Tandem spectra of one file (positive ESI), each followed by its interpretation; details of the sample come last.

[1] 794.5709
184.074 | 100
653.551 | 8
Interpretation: The ion is C45H81NO8P+. Class: Glycerophospholipids. Confidence 0.99.
Annotated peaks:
184.074 C5H15NO4P+
653.551 C43H73O4+

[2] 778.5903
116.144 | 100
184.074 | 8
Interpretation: Unknown.

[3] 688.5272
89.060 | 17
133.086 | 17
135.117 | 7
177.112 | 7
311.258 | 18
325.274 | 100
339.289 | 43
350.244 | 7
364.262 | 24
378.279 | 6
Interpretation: C38H75NO7P+; most likely C38H74NO7P as [M+H]+. No structure assigned. Class: Glycerophospholipids. Confidence 0.96.
Annotated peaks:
135.117 C10H15+
311.258 C19H35O3+
325.274 C20H37O3+
339.289 C21H39O3+
364.262 C18H39NO4P+
378.279 C26H36NO+

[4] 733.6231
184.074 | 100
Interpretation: C41H86N2O6P+; most likely C41H85N2O6P as [M+H]+. No structure assigned. Confidence 1.00.
Annotated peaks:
184.074 C5H15NO4P+

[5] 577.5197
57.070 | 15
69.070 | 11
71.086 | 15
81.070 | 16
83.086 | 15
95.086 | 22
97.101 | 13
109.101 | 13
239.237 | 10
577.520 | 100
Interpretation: The ion is C37H69O4+. Confidence 1.00.
Annotated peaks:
57.070 C4H9+
69.070 C5H9+
71.086 C5H11+
81.070 C6H9+
83.086 C6H11+
95.086 C7H11+
97.101 C7H13+
109.101 C8H13+
239.237 C16H31O+
577.520 C37H69O4+ (precursor)

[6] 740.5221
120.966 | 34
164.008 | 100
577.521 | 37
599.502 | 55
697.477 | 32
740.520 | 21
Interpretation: C39H76NNaO8P+; most likely C39H76NO8P as [M+Na]+. No structure assigned. Confidence 0.92.
Annotated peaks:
164.008 C2H8NNaO4P+
577.521 C37H69O4+
599.502 C37H68NaO4+
697.477 C37H71NaO8P+ loss of C2H5N
740.520 C39H76NNaO8P+ (precursor)

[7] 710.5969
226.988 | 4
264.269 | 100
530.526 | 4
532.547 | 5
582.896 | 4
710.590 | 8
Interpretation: C42H80NO7+; most likely C42H81NO8 as [M+H-H2O]+. No structure assigned. Confidence 0.95.
Annotated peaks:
264.269 C18H34N+
532.547 C36H70NO+
710.590 C42H80NO7+ (precursor)

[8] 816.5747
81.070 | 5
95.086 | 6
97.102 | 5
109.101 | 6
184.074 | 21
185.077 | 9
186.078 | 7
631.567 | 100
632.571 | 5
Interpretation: Lipid: PS 38:2 (C44H82NO10P, [M+H]+). Only the total of carbons and double bonds is known.
Annotated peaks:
81.070 C6H9+
95.086 C7H11+
97.102 C7H13+
109.101 C8H13+
631.567 C41H75O4+

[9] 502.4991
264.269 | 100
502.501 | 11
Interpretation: The ion is C34H64NO+. Confidence 0.91.
Annotated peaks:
264.269 C18H34N+
502.501 C34H64NO+ (precursor)

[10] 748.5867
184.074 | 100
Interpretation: Lipid PC 33:0 (C41H82NO8P, [M+H]+); chains and positions are not fixed. Confidence 1.00.
Annotated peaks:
184.074 C5H15NO4P+

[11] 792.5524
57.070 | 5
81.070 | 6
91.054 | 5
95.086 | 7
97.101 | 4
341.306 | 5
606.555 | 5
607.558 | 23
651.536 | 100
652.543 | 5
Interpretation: Level 3: PE 40:6 | C45H78NO8P | [M+H]+.
Annotated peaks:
57.070 C4H9+
81.070 C6H9+
91.054 C7H7+
95.086 C7H11+
97.101 C7H13+
341.306 C21H41O3+
651.536 C43H71O4+
652.543 C39H75NO4P+

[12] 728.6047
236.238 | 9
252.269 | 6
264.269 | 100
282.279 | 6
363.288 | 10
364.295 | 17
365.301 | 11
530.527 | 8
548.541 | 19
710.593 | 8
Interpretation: hexosylceramide; HexCer 18:1;O2/18:0; C42H81NO8; [M+H]+.
Annotated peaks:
236.238 C16H30N+
252.269 C17H34N+
264.269 C18H34N+
282.279 C18H36NO+
363.288 C23H39O3+
548.541 C36H70NO2+
710.593 C42H80NO7+ loss of H2O

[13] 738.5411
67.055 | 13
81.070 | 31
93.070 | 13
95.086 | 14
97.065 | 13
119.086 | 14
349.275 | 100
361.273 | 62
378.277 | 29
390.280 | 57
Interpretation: Tentative: PE O-37:5 (C42H76NO7P, [M+H]+). Sum composition; the individual chains are not resolved.
Annotated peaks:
81.070 C6H9+
93.070 C7H9+
95.086 C7H11+
97.065 C6H9O+
119.086 C9H11+
349.275 C22H37O3+
361.273 C23H37O3+
378.277 C19H41NO4P+
390.280 C27H36NO+

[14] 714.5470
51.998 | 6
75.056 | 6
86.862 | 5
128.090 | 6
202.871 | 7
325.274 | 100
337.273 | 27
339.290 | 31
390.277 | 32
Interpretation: The ion is C40H77NO7P+. Confidence 1.00.
Annotated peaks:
325.274 C20H37O3+
337.273 C21H37O3+
339.290 C21H39O3+
390.277 C20H41NO4P+

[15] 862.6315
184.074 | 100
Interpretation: Level 3: PC 42:6 | C50H88NO8P | [M+H]+.
Annotated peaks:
184.074 C5H15NO4P+

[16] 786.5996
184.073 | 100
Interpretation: The ion is C44H85NO8P+. Confidence 1.00.
Annotated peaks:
184.073 C5H15NO4P+

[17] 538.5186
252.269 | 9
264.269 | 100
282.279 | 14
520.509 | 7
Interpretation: Lipid: Cer 18:1;O2/16:0 (C34H67NO3, [M+H]+).
Annotated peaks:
252.269 C17H34N+
264.269 C18H34N+
282.279 C18H36NO+
520.509 C34H66NO2+ loss of H2O

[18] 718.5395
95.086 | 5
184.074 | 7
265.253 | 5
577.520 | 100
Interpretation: The ion is C39H77NO8P+. Class: Glycerophospholipids. Confidence 1.00.
Annotated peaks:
95.086 C7H11+
184.074 C5H15NO4P+
265.253 C18H33O+
577.520 C37H69O4+

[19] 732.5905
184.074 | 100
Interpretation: C41H83NO7P+; most likely C41H82NO7P as [M+H]+. No structure assigned. Confidence 0.99.
Annotated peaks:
184.074 C5H15NO4P+

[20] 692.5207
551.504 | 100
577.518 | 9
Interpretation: [M+H]+ of PE 32:0, C37H74NO8P (rule-based lipid annotation).
Annotated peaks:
551.504 C35H67O4+

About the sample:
Source: Homo sapiens
MS platform: Thermo Q Exactive Orbitrap
Study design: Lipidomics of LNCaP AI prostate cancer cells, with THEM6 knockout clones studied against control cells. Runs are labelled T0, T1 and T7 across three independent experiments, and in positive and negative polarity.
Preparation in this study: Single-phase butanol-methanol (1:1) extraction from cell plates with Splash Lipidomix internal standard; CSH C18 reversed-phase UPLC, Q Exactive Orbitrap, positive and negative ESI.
Sample metadata: method: positive polarity, reversed-phase C18; strain: LNCaP AI; material: LNCaP AI cells; extract: butanol-methanol (1:1)
Study: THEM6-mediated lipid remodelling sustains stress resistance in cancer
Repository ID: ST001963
